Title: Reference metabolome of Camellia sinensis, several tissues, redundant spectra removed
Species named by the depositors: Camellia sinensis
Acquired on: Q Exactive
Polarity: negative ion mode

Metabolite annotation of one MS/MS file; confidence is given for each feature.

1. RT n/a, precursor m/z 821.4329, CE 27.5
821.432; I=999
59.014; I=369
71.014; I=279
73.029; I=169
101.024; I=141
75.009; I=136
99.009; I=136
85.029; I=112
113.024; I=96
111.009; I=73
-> C43H65O15-; most likely C43H66O15 as [M-H]-. No structure assigned.
Fragment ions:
  59.014: C2H3O2-
  71.014: C3H3O2-
  73.029: C3H5O2-
  75.009: C2H3O3-
  85.029: C4H5O2-
  99.009: C4H3O3-
  101.024: C4H5O3-
  111.009: C5H3O3-
  113.024: C5H5O3-
  821.432: C43H65O15- precursor

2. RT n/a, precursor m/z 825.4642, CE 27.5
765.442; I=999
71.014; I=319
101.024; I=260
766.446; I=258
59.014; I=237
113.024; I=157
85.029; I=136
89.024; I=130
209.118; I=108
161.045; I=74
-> The ion is C43H69O15-.
Fragment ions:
  59.014: C2H3O2-
  71.014: C3H3O2-
  85.029: C4H5O2-
  89.024: C3H5O3-
  101.024: C4H5O3-
  113.024: C5H5O3-
  161.045: C6H9O5-
  209.118: C12H17O3-
  765.442: C41H65O13- (loss of C2H4O2)

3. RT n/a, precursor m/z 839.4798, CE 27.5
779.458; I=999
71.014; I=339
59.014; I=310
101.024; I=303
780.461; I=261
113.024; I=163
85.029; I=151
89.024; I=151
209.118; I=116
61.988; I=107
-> The ion is C44H71O15-. Likely class: Prenol lipids.
Fragment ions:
  59.014: C2H3O2-
  71.014: C3H3O2-
  85.029: C4H5O2-
  89.024: C3H5O3-
  101.024: C4H5O3-
  113.024: C5H5O3-
  209.118: C12H17O3-
  779.458: C42H67O13- (loss of C2H4O2)

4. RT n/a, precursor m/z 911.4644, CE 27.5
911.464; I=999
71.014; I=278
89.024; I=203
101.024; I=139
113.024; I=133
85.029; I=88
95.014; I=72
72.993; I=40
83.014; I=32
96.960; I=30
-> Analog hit: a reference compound | CC(C)=C(C)CC(OC1OC(CO)C(O)C(O)C1O)C(C)C1CCC2C3CC=C4CC(OC5OC(COC6OC(CO)C(O)C(O)C6O)C(O)C(O)C5O)CC(O)C4(C)C3CCC12C | [M-H]- | delta -4.0313 | -H4. That gives C46H72O18 ([M-H]-). Suggests four fewer hydrogens (two more double bonds or rings). The formula is firmer than the structure.
Fragment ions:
  71.014: C3H3O2-
  72.993: C2HO3-
  83.014: C4H3O2-
  85.029: C4H5O2-
  89.024: C3H5O3-
  95.014: C5H3O2-
  101.024: C4H5O3-
  113.024: C5H5O3-
  911.464: C46H71O18- precursor

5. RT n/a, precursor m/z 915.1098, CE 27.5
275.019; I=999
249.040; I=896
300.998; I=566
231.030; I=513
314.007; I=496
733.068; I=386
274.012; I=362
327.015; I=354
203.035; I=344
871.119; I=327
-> C39H31O26-; most likely C39H32O26 as [M-H]-. No structure assigned. Likely class: Tannins.
Fragment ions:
  203.035: C11H7O4-
  231.030: C12H7O5-
  275.019: C13H7O7-
  733.068: C34H21O19-

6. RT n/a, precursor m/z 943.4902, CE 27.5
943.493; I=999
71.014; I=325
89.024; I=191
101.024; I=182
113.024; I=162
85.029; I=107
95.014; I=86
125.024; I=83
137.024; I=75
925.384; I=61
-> C47H75O19-; most likely C47H76O19 as [M-H]-. No structure assigned.
Fragment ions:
  71.014: C3H3O2-
  85.029: C4H5O2-
  89.024: C3H5O3-
  95.014: C5H3O2-
  101.024: C4H5O3-
  113.024: C5H5O3-
  125.024: C6H5O3-
  137.024: C7H5O3-
  943.493: C47H75O19- precursor

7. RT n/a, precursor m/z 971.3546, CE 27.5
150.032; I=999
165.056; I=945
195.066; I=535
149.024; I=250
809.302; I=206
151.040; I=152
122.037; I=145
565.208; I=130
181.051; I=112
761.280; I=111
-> C48H59O21-; most likely C48H60O21 as [M-H]-. No structure assigned. Likely class: Lignan glycosides.
Fragment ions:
  122.037: C7H6O2-•
  149.024: C8H5O3-
  150.032: C8H6O3-•
  151.040: C8H7O3-
  165.056: C9H9O3-
  181.051: C9H9O4-
  195.066: C10H11O4-
  565.208: C31H33O10-
  761.280: C41H45O14-
  809.302: C42H49O16-

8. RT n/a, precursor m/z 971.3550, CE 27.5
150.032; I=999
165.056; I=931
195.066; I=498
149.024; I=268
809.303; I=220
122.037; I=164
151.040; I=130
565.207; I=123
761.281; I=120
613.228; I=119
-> C48H59O21-; most likely C48H60O21 as [M-H]-. No structure assigned. Likely class: Lignan glycosides.
Fragment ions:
  122.037: C7H6O2-•
  149.024: C8H5O3-
  150.032: C8H6O3-•
  151.040: C8H7O3-
  165.056: C9H9O3-
  195.066: C10H11O4-
  565.207: C31H33O10-
  613.228: C32H37O12-
  761.281: C41H45O14-
  809.303: C42H49O16-

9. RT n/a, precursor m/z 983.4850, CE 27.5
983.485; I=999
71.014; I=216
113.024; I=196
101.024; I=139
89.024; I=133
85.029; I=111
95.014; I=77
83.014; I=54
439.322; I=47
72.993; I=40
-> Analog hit: a known compound | CC1(C)CC2C3=CCC4C5(C)CCC(OC6OC(C(=O)O)C(O)C(O)C6OC6OC(CO)C(O)C(O)C6O)C(C)(C)C5CCC4(C)C3(C)C=CC2(C(=O)O)CC1OC1OC(CO)C(O)C(O)C1O | [M-H]- | delta +14.0157 | +CH2. Likely C49H76O20, observed as [M-H]-. Treat the relationship as a lead only.
Fragment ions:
  71.014: C3H3O2-
  83.014: C4H3O2-
  85.029: C4H5O2-
  89.024: C3H5O3-
  95.014: C5H3O2-
  101.024: C4H5O3-
  113.024: C5H5O3-
  983.485: C49H75O20- precursor

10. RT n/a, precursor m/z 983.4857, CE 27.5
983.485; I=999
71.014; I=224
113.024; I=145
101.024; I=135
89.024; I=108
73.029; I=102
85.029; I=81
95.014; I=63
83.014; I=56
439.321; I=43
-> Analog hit: a known compound | CC1(C)CC2C3=CCC4C5(C)CCC(OC6OC(C(=O)O)C(O)C(O)C6OC6OC(CO)C(O)C(O)C6O)C(C)(C)C5CCC4(C)C3(C)C=CC2(C(=O)O)CC1OC1OC(CO)C(O)C(O)C1O | [M-H]- | delta +14.0157 | +CH2. Ion C49H75O20-, neutral C49H76O20. Treat the relationship as a lead only.
Fragment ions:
  71.014: C3H3O2-
  73.029: C3H5O2-
  83.014: C4H3O2-
  85.029: C4H5O2-
  89.024: C3H5O3-
  95.014: C5H3O2-
  101.024: C4H5O3-
  113.024: C5H5O3-
  983.485: C49H75O20- precursor

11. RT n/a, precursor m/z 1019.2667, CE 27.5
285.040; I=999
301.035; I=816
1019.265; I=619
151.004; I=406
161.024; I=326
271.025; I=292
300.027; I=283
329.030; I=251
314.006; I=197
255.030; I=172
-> C46H51O26-; most likely C46H52O26 as [M-H]-. No structure assigned. Likely class: Flavonoids.
Fragment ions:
  161.024: C9H5O3-
  285.040: C15H9O6-
  300.027: C15H8O7-•
  301.035: C15H9O7-
  329.030: C16H9O8-
  1019.265: C46H51O26- precursor

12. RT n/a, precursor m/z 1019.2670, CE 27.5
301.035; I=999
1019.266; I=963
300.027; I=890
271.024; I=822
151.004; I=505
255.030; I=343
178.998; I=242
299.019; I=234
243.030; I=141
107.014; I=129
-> C46H51O26-; most likely C46H52O26 as [M-H]-. No structure assigned. Likely class: Flavonoids.
Fragment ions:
  243.030: C13H7O5-
  300.027: C15H8O7-•
  301.035: C15H9O7-
  1019.266: C46H51O26- precursor

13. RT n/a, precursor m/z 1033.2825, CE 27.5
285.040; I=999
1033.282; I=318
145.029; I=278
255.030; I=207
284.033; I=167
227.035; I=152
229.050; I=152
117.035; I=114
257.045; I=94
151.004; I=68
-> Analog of Camelliquercetiside A (CC1OC(OCC2OC(Oc3c(-c4ccc(O)c(O)c4)oc4cc(O)cc(O)c4c3=O)C(OC(=O)C=Cc3ccc(O)cc3)C(OC3OCC(O)C(O)C3O)C2O)C(O)C(OC2OC(CO)C(O)C(O)C2O)C1O); mass difference -15.9949, -O. That gives C47H54O26 ([M-H]-). The link is tentative.
Fragment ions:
  117.035: C8H5O-
  145.029: C9H5O2-
  227.035: C13H7O4-
  229.050: C13H9O4-
  257.045: C14H9O5-
  284.033: C15H8O6-•
  285.040: C15H9O6-
  1033.282: C47H53O26- precursor

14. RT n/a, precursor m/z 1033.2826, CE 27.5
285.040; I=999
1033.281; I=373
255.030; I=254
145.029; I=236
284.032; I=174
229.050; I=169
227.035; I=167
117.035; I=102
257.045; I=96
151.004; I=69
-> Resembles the [M-H]- spectrum of Camelliquercetiside A (CC1OC(OCC2OC(Oc3c(-c4ccc(O)c(O)c4)oc4cc(O)cc(O)c4c3=O)C(OC(=O)C=Cc3ccc(O)cc3)C(OC3OCC(O)C(O)C3O)C2O)C(O)C(OC2OC(CO)C(O)C(O)C2O)C1O, m/z 1049.2780); the precursor differs by -O. Ion C47H53O26-, neutral C47H54O26. The formula is firmer than the structure.
Fragment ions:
  117.035: C8H5O-
  145.029: C9H5O2-
  227.035: C13H7O4-
  229.050: C13H9O4-
  257.045: C14H9O5-
  284.032: C15H8O6-•
  285.040: C15H9O6-
  1033.281: C47H53O26- precursor

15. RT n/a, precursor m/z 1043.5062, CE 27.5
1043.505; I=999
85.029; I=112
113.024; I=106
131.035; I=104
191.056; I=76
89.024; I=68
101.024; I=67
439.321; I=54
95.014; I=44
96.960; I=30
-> C51H79O22-; most likely C51H80O22 as [M-H]-. No structure assigned.
Fragment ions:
  85.029: C4H5O2-
  89.024: C3H5O3-
  95.014: C5H3O2-
  101.024: C4H5O3-
  113.024: C5H5O3-
  131.035: C5H7O4-
  191.056: C7H11O6-
  439.321: C29H43O3-
  1043.505: C51H79O22- precursor

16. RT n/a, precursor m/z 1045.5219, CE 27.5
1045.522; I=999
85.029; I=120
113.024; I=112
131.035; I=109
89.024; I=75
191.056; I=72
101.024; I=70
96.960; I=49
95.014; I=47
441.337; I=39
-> The ion is C51H81O22-.
Fragment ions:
  85.029: C4H5O2-
  89.024: C3H5O3-
  95.014: C5H3O2-
  101.024: C4H5O3-
  113.024: C5H5O3-
  131.035: C5H7O4-
  191.056: C7H11O6-
  441.337: C29H45O3-
  1045.522: C51H81O22- precursor

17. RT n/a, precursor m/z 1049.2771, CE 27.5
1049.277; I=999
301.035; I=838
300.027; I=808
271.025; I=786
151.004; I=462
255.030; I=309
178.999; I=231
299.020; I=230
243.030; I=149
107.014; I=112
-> C47H53O27-; most likely C47H54O27 as [M-H]-. No structure assigned. Likely class: Flavonoids.
Fragment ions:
  243.030: C13H7O5-
  300.027: C15H8O7-•
  301.035: C15H9O7-
  1049.277: C47H53O27- precursor

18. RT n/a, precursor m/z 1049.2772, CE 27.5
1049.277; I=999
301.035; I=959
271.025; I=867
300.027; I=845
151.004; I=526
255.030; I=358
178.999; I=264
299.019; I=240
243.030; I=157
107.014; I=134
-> C47H53O27-; most likely C47H54O27 as [M-H]-. No structure assigned. Likely class: Flavonoids.
Fragment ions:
  243.030: C13H7O5-
  300.027: C15H8O7-•
  301.035: C15H9O7-
  1049.277: C47H53O27- precursor

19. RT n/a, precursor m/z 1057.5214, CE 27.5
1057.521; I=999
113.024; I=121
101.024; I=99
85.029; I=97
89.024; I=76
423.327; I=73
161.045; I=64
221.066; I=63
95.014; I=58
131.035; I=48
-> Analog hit: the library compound | CC=C(C)C(=O)OC1C(C)OC(OC2C(C)OC(OC3CCC4(C)C(=CCC5C4CCC4(C)C(C(C)OC6OC(COC7OC(CO)C(O)C(O)C7O)C(O)C(O)C6O)CCC54O)C3)CC2OC)C(O)C1OC | [M-H]- | delta +13.9793 | +O -H2. Formula C52H82O22, [M-H]-. The scaffold is a hypothesis.
Fragment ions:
  85.029: C4H5O2-
  89.024: C3H5O3-
  95.014: C5H3O2-
  101.024: C4H5O3-
  113.024: C5H5O3-
  131.035: C5H7O4-
  161.045: C6H9O5-
  221.066: C8H13O7-
  1057.521: C52H81O22- precursor

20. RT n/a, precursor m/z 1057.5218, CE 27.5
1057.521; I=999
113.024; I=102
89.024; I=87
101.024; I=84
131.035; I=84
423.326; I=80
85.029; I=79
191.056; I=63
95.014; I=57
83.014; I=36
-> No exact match. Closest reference: a known compound, CC1(C)CCC2(C(=O)O)C(O)CC3(C)C(=CCC4C5(C)CCC(OC6OC(COC7OCC(O)C(O)C7OC7OCC(O)C(O)C7O)C(O)C(O)C6OC6OC(CO)C(O)C(O)C6O)C(C)(C)C5CCC43C)C2C1 ([M-H]- 1059.5381), shifted by -2.0157 (-H2). Ion C52H81O22-, neutral C52H82O22. The link is tentative.
Fragment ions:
  83.014: C4H3O2-
  85.029: C4H5O2-
  89.024: C3H5O3-
  95.014: C5H3O2-
  101.024: C4H5O3-
  113.024: C5H5O3-
  131.035: C5H7O4-
  191.056: C7H11O6-
  1057.521: C52H81O22- precursor

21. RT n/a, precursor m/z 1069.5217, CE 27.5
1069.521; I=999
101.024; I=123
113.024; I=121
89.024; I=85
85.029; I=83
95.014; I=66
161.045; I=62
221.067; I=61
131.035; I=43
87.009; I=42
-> C53H81O22-; most likely C53H82O22 as [M-H]-. No structure assigned.
Fragment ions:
  85.029: C4H5O2-
  87.009: C3H3O3-
  89.024: C3H5O3-
  95.014: C5H3O2-
  101.024: C4H5O3-
  113.024: C5H5O3-
  131.035: C5H7O4-
  161.045: C6H9O5-
  221.067: C8H13O7-
  1069.521: C53H81O22- precursor

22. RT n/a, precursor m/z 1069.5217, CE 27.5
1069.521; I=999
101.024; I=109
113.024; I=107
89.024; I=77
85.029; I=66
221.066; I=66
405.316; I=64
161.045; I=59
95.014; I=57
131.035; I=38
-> C53H81O22-; most likely C53H82O22 as [M-H]-. No structure assigned.
Fragment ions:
  85.029: C4H5O2-
  89.024: C3H5O3-
  95.014: C5H3O2-
  101.024: C4H5O3-
  113.024: C5H5O3-
  131.035: C5H7O4-
  161.045: C6H9O5-
  221.066: C8H13O7-
  405.316: C29H41O-
  1069.521: C53H81O22- precursor

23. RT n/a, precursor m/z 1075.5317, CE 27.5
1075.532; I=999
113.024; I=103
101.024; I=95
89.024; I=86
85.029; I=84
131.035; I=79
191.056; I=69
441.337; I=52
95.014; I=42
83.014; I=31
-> C52H83O23-; most likely C52H84O23 as [M-H]-. No structure assigned.
Fragment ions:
  83.014: C4H3O2-
  85.029: C4H5O2-
  89.024: C3H5O3-
  95.014: C5H3O2-
  101.024: C4H5O3-
  113.024: C5H5O3-
  131.035: C5H7O4-
  191.056: C7H11O6-
  441.337: C29H45O3-
  1075.532: C52H83O23- precursor

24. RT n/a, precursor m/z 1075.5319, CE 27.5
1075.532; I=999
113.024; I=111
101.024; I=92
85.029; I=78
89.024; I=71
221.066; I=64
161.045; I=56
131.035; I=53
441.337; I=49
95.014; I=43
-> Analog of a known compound (CC=C(C)C(=O)OC1C(C)OC(OC2C(C)OC(OC3CCC4(C)C(=CCC5C4CCC4(C)C(C(C)OC6OC(COC7OC(CO)C(O)C(O)C7O)C(O)C(O)C6O)CCC54O)C3)CC2OC)C(O)C1OC); mass difference +31.9898, +O2. Ion C52H83O23-, neutral C52H84O23. The link is tentative.
Fragment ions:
  85.029: C4H5O2-
  89.024: C3H5O3-
  95.014: C5H3O2-
  101.024: C4H5O3-
  113.024: C5H5O3-
  131.035: C5H7O4-
  161.045: C6H9O5-
  221.066: C8H13O7-
  1075.532: C52H83O23- precursor

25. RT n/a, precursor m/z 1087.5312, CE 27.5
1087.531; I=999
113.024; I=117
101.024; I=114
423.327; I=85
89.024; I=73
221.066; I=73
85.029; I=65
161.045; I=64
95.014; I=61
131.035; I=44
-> C53H83O23-; most likely C53H84O23 as [M-H]-. No structure assigned.
Fragment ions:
  85.029: C4H5O2-
  89.024: C3H5O3-
  95.014: C5H3O2-
  101.024: C4H5O3-
  113.024: C5H5O3-
  131.035: C5H7O4-
  161.045: C6H9O5-
  221.066: C8H13O7-
  423.327: C29H43O2-
  1087.531: C53H83O23- precursor

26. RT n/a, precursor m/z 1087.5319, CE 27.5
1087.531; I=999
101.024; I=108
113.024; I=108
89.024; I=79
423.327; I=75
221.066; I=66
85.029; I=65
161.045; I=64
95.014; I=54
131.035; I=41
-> C53H83O23-; most likely C53H84O23 as [M-H]-. No structure assigned.
Fragment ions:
  85.029: C4H5O2-
  89.024: C3H5O3-
  95.014: C5H3O2-
  101.024: C4H5O3-
  113.024: C5H5O3-
  131.035: C5H7O4-
  161.045: C6H9O5-
  221.066: C8H13O7-
  423.327: C29H43O2-
  1087.531: C53H83O23- precursor

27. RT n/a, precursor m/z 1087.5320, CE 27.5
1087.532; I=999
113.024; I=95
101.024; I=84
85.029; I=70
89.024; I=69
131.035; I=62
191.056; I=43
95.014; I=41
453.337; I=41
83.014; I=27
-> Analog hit: Primulasaponin | CC1OC(OC2C(OC3C(O)C(C(=O)O)OC(OC4CCC5(C)C(CCC6(C)C5CCC57OCC8(CCC(C)(C)CC85)C(O)CC67C)C4(C)C)C3OC3OC(CO)C(O)C(O)C3O)OC(CO)C(O)C2O)C(O)C(O)C1O | [M-H]- | delta -16.0313 | -CH4. So [M-H]- of C53H84O23. Treat the relationship as a lead only.
Fragment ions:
  83.014: C4H3O2-
  85.029: C4H5O2-
  89.024: C3H5O3-
  95.014: C5H3O2-
  101.024: C4H5O3-
  113.024: C5H5O3-
  131.035: C5H7O4-
  453.337: C30H45O3-
  1087.532: C53H83O23- precursor

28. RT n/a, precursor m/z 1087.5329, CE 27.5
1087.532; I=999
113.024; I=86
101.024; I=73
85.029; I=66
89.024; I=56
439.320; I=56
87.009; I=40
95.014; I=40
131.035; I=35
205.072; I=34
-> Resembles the [M-H]- spectrum of Primulasaponin (CC1OC(OC2C(OC3C(O)C(C(=O)O)OC(OC4CCC5(C)C(CCC6(C)C5CCC57OCC8(CCC(C)(C)CC85)C(O)CC67C)C4(C)C)C3OC3OC(CO)C(O)C(O)C3O)OC(CO)C(O)C2O)C(O)C(O)C1O, m/z 1103.5644); the precursor differs by -CH4. Likely C53H84O23, observed as [M-H]-. The scaffold is a hypothesis.
Fragment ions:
  85.029: C4H5O2-
  87.009: C3H3O3-
  89.024: C3H5O3-
  95.014: C5H3O2-
  101.024: C4H5O3-
  113.024: C5H5O3-
  131.035: C5H7O4-
  205.072: C8H13O6-
  1087.532: C53H83O23- precursor

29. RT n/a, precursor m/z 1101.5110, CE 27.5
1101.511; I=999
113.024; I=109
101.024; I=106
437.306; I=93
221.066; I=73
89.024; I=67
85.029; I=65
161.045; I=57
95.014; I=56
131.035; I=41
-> C53H81O24-; most likely C53H82O24 as [M-H]-. No structure assigned.
Fragment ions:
  85.029: C4H5O2-
  89.024: C3H5O3-
  95.014: C5H3O2-
  101.024: C4H5O3-
  113.024: C5H5O3-
  131.035: C5H7O4-
  161.045: C6H9O5-
  221.066: C8H13O7-
  437.306: C29H41O3-
  1101.511: C53H81O24- precursor

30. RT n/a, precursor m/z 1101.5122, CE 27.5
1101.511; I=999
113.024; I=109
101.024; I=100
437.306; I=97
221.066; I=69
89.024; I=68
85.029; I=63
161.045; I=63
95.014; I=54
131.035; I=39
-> C53H81O24-; most likely C53H82O24 as [M-H]-. No structure assigned.
Fragment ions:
  85.029: C4H5O2-
  89.024: C3H5O3-
  95.014: C5H3O2-
  101.024: C4H5O3-
  113.024: C5H5O3-
  131.035: C5H7O4-
  161.045: C6H9O5-
  221.066: C8H13O7-
  437.306: C29H41O3-
  1101.511: C53H81O24- precursor

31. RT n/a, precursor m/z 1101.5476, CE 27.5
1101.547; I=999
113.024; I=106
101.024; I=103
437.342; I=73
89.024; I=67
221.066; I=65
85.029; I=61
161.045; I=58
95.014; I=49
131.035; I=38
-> C54H85O23-; most likely C54H86O23 as [M-H]-. No structure assigned.
Fragment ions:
  85.029: C4H5O2-
  89.024: C3H5O3-
  95.014: C5H3O2-
  101.024: C4H5O3-
  113.024: C5H5O3-
  131.035: C5H7O4-
  161.045: C6H9O5-
  221.066: C8H13O7-
  437.342: C30H45O2-
  1101.547: C54H85O23- precursor

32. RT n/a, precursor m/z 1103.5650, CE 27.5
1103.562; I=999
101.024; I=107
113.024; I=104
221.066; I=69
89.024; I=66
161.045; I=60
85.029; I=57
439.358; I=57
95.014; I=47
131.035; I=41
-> C54H87O23-; most likely C54H88O23 as [M-H]-. No structure assigned.
Fragment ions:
  85.029: C4H5O2-
  89.024: C3H5O3-
  95.014: C5H3O2-
  101.024: C4H5O3-
  113.024: C5H5O3-
  131.035: C5H7O4-
  161.045: C6H9O5-
  221.066: C8H13O7-
  439.358: C30H47O2-
  1103.562: C54H87O23- precursor

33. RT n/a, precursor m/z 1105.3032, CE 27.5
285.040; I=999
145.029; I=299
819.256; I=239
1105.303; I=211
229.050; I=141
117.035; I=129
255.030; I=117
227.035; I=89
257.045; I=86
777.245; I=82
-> The ion is C50H57O28-. Likely class: Flavonoids.
Fragment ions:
  117.035: C8H5O-
  145.029: C9H5O2-
  227.035: C13H7O4-
  229.050: C13H9O4-
  257.045: C14H9O5-
  285.040: C15H9O6-
  777.245: C33H45O21-
  819.256: C35H47O22-
  1105.303: C50H57O28- precursor

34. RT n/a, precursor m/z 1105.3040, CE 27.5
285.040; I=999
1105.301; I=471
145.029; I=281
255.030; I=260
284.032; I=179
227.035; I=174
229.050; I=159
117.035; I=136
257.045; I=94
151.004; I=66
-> C50H57O28-; most likely C50H58O28 as [M-H]-. No structure assigned. Likely class: Flavonoids.
Fragment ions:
  117.035: C8H5O-
  145.029: C9H5O2-
  227.035: C13H7O4-
  229.050: C13H9O4-
  257.045: C14H9O5-
  284.032: C15H8O6-•
  285.040: C15H9O6-
  1105.301: C50H57O28- precursor

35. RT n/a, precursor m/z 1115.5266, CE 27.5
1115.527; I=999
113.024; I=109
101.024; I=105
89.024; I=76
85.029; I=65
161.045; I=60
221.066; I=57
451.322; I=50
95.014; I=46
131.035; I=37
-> C54H83O24-; most likely C54H84O24 as [M-H]-. No structure assigned.
Fragment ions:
  85.029: C4H5O2-
  89.024: C3H5O3-
  95.014: C5H3O2-
  101.024: C4H5O3-
  113.024: C5H5O3-
  131.035: C5H7O4-
  161.045: C6H9O5-
  221.066: C8H13O7-
  451.322: C30H43O3-
  1115.527: C54H83O24- precursor

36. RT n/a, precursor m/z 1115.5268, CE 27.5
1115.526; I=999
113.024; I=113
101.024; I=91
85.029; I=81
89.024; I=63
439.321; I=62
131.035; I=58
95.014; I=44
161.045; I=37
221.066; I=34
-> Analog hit: 3-GluA-28-Xyl(1-4)Rha(1-2)Ara Medicagenic acid (NMR) | CC1OC(OC2C(OC(=O)C34CCC(C)(C)CC3C3=CCC5C6(C)CC(O)C(OC7OC(C(=O)O)C(O)C(O)C7O)C(C)(C(=O)O)C6CCC5(C)C3(C)CC4)OCC(O)C2O)C(O)C(O)C1OC1OCC(O)C(O)C1O | [M-H]- | delta +28.0313 | +C2H4. Likely C54H84O24, observed as [M-H]-. The link is tentative.
Fragment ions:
  85.029: C4H5O2-
  89.024: C3H5O3-
  95.014: C5H3O2-
  101.024: C4H5O3-
  113.024: C5H5O3-
  131.035: C5H7O4-
  161.045: C6H9O5-
  221.066: C8H13O7-
  439.321: C29H43O3-
  1115.526: C54H83O24- precursor

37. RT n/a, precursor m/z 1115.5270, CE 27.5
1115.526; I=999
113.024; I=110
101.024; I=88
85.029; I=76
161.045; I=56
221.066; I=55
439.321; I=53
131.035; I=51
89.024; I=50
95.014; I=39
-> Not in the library, but it fragments like 3-GluA-28-Xyl(1-4)Rha(1-2)Ara Medicagenic acid (NMR) (CC1OC(OC2C(OC(=O)C34CCC(C)(C)CC3C3=CCC5C6(C)CC(O)C(OC7OC(C(=O)O)C(O)C(O)C7O)C(C)(C(=O)O)C6CCC5(C)C3(C)CC4)OCC(O)C2O)C(O)C(O)C1OC1OCC(O)C(O)C1O) offset by +28.0313 = +C2H4. Likely C54H84O24, observed as [M-H]-. The scaffold is a hypothesis.
Fragment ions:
  85.029: C4H5O2-
  89.024: C3H5O3-
  95.014: C5H3O2-
  101.024: C4H5O3-
  113.024: C5H5O3-
  131.035: C5H7O4-
  161.045: C6H9O5-
  221.066: C8H13O7-
  439.321: C29H43O3-
  1115.526: C54H83O24- precursor

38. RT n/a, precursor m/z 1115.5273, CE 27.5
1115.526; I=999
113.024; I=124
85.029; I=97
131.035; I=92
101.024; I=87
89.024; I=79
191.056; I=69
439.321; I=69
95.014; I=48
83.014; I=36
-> C54H83O24-; most likely C54H84O24 as [M-H]-. No structure assigned.
Fragment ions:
  83.014: C4H3O2-
  85.029: C4H5O2-
  89.024: C3H5O3-
  95.014: C5H3O2-
  101.024: C4H5O3-
  113.024: C5H5O3-
  131.035: C5H7O4-
  191.056: C7H11O6-
  439.321: C29H43O3-
  1115.526: C54H83O24- precursor
